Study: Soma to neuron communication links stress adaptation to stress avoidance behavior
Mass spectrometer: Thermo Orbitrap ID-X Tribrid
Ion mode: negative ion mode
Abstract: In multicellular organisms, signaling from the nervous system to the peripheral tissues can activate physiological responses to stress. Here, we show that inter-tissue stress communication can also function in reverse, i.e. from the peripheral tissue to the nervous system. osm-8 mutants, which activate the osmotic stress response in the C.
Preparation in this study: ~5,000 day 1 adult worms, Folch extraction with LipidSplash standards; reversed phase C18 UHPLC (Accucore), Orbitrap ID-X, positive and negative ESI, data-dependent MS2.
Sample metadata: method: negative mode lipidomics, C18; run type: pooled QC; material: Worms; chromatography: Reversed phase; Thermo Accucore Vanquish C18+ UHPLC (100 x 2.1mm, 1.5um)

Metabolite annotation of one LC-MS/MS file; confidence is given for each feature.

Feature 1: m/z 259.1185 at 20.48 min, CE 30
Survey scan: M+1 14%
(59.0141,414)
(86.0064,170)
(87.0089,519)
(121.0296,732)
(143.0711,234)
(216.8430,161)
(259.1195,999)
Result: Ion formula C12H19O6-; adduct and structure open.
Peak assignments: 59.0141 C2H3O2-; 87.0089 C3H3O3-; 121.0296 C7H5O2-; 143.0711 C7H11O3-; 259.1195 C12H19O6- precursor

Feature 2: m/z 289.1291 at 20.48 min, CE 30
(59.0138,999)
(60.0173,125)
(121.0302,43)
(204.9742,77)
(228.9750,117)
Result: Ion formula C13H21O7-; adduct and structure open. Another ion of the same compound would help confirm this.
Peak assignments: 59.0138 C2H3O2-; 121.0302 C7H5O2-

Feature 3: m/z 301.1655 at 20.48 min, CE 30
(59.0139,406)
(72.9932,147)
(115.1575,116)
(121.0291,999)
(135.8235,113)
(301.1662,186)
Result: Ion formula C15H25O6-; adduct and structure open.
Peak assignments: 59.0139 C2H3O2-; 72.9932 C2HO3-; 121.0291 C7H5O2-; 301.1662 C15H25O6- precursor

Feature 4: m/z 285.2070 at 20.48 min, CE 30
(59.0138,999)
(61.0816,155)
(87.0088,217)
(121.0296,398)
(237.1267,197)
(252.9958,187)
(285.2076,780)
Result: Ion formula C16H29O4-; adduct and structure open.
Peak assignments: 59.0138 C2H3O2-; 87.0088 C3H3O3-; 121.0296 C7H5O2-; 285.2076 C16H29O4- precursor

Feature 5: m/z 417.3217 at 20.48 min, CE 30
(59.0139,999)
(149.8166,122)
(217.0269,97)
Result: Ion formula C23H45O6-; adduct and structure open.
Peak assignments: 59.0139 C2H3O2-

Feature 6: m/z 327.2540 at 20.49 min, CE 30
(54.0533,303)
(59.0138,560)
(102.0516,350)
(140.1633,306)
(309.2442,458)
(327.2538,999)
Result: Ion formula C19H35O4-; adduct and structure open.
Peak assignments: 59.0138 C2H3O2-; 309.2442 C19H33O3-; 327.2538 C19H35O4- precursor

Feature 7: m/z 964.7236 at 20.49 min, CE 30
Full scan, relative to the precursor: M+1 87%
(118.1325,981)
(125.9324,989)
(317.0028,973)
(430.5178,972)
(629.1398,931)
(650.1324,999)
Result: No confident match or formula.

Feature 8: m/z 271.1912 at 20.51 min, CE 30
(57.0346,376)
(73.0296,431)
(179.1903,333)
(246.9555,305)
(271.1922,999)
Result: Ion formula C15H27O4-; adduct and structure open.
Peak assignments: 57.0346 C3H5O-; 73.0296 C3H5O2-; 271.1922 C15H27O4- precursor

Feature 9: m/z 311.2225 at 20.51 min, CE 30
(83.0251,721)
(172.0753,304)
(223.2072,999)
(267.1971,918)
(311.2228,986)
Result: Ion formula C18H31O4-; adduct and structure open.
Peak assignments: 223.2072 C15H27O-; 267.1971 C16H27O3-; 311.2228 C18H31O4- precursor

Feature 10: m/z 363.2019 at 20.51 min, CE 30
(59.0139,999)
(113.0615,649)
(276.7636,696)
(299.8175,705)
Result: Ion formula C17H31O8-; adduct and structure open.
Peak assignments: 59.0139 C2H3O2-; 113.0615 C6H9O2-

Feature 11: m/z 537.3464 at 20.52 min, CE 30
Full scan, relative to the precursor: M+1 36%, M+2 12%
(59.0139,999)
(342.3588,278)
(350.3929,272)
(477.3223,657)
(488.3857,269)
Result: Unassigned.

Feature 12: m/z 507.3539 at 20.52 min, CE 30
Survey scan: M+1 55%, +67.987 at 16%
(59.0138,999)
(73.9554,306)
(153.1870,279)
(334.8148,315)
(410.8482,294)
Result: No confident match or formula.

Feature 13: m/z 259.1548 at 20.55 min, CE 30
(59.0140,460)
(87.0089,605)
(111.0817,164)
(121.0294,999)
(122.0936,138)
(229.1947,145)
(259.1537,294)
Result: Ion formula C13H23O5-; adduct and structure open.
Peak assignments: 59.0140 C2H3O2-; 87.0089 C3H3O3-; 111.0817 C7H11O-; 121.0294 C7H5O2-; 259.1537 C13H23O5- precursor

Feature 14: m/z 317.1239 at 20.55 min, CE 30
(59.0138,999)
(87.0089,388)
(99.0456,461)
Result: Ion formula C14H21O8-; adduct and structure open.
Peak assignments: 59.0138 C2H3O2-; 87.0089 C3H3O3-; 99.0456 C5H7O2-

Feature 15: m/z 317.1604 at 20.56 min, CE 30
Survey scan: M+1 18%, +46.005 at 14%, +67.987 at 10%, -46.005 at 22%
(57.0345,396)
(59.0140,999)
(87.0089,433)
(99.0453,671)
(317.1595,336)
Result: Ion formula C15H25O7-; adduct and structure open.
Peak assignments: 57.0345 C3H5O-; 59.0140 C2H3O2-; 87.0089 C3H3O3-; 99.0453 C5H7O2-; 317.1595 C15H25O7- precursor

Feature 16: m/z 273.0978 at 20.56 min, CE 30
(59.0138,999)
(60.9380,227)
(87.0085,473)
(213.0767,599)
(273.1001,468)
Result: Ion formula C12H17O7-; adduct and structure open.
Peak assignments: 59.0138 C2H3O2-; 87.0085 C3H3O3-; 213.0767 C10H13O5-; 273.1001 C12H17O7- precursor

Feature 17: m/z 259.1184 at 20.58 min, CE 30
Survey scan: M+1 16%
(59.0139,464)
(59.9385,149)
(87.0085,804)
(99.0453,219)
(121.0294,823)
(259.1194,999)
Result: Ion C12H19O6-, likely [M-H]- of C12H20O6; structure open.
Peak assignments: 59.0139 C2H3O2-; 87.0085 C3H3O3-; 99.0453 C5H7O2-; 121.0294 C7H5O2-; 259.1194 C12H19O6- precursor

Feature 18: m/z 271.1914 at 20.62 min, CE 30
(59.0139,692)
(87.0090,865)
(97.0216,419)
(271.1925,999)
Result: Ion formula C15H27O4-; adduct and structure open.
Peak assignments: 59.0139 C2H3O2-; 87.0090 C3H3O3-; 271.1925 C15H27O4- precursor

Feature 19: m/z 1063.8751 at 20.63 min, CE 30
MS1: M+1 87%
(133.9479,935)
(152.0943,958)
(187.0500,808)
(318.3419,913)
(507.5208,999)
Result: Not annotated.

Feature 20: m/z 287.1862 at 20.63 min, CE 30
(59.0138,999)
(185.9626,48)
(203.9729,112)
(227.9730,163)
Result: Ion formula C15H27O5-; adduct and structure open. Another ion of the same compound would help confirm this.
Peak assignments: 59.0138 C2H3O2-

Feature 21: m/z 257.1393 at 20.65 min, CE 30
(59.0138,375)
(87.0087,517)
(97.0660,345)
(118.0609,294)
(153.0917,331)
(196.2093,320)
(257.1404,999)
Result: Ion formula C13H21O5-; adduct and structure open.
Peak assignments: 59.0138 C2H3O2-; 87.0087 C3H3O3-; 97.0660 C6H9O-; 153.0917 C9H13O2-; 257.1404 C13H21O5- precursor

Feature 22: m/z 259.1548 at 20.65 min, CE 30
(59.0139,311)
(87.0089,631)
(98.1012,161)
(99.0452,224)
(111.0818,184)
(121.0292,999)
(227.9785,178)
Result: Ion formula C13H23O5-; adduct and structure open.
Peak assignments: 59.0139 C2H3O2-; 87.0089 C3H3O3-; 99.0452 C5H7O2-; 111.0818 C7H11O-; 121.0292 C7H5O2-

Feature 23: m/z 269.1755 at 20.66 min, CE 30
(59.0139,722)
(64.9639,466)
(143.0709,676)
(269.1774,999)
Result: Ion formula C15H25O4-; adduct and structure open.
Peak assignments: 59.0139 C2H3O2-; 143.0709 C7H11O3-; 269.1774 C15H25O4- precursor

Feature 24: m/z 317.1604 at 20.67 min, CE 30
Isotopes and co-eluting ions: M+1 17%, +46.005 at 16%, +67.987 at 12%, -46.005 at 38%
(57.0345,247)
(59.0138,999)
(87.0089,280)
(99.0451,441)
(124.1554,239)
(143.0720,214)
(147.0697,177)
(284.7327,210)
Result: Ion formula C15H25O7-; adduct and structure open.
Peak assignments: 57.0345 C3H5O-; 59.0138 C2H3O2-; 87.0089 C3H3O3-; 99.0451 C5H7O2-; 143.0720 C7H11O3-

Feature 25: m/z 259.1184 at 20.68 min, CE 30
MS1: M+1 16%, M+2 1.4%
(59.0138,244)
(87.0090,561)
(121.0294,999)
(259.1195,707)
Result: Ion formula C12H19O6-; adduct and structure open.
Peak assignments: 59.0138 C2H3O2-; 87.0090 C3H3O3-; 121.0294 C7H5O2-; 259.1195 C12H19O6- precursor

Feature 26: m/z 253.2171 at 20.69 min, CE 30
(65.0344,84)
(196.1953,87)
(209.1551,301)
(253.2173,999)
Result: Ion formula C16H29O2-; adduct and structure open.
Peak assignments: 209.1551 C13H21O2-; 253.2173 C16H29O2- precursor

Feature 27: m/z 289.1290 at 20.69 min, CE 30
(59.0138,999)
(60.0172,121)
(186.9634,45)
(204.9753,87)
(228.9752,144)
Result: Ion formula C13H21O7-; adduct and structure open. Another ion of the same compound would help confirm this.
Peak assignments: 59.0138 C2H3O2-

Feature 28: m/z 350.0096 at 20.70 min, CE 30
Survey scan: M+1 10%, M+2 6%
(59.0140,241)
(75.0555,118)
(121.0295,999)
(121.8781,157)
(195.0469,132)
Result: Not annotated.

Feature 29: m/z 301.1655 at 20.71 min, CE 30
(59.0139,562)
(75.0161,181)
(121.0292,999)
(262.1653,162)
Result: Ion formula C15H25O6-; adduct and structure open.
Peak assignments: 59.0139 C2H3O2-; 121.0292 C7H5O2-
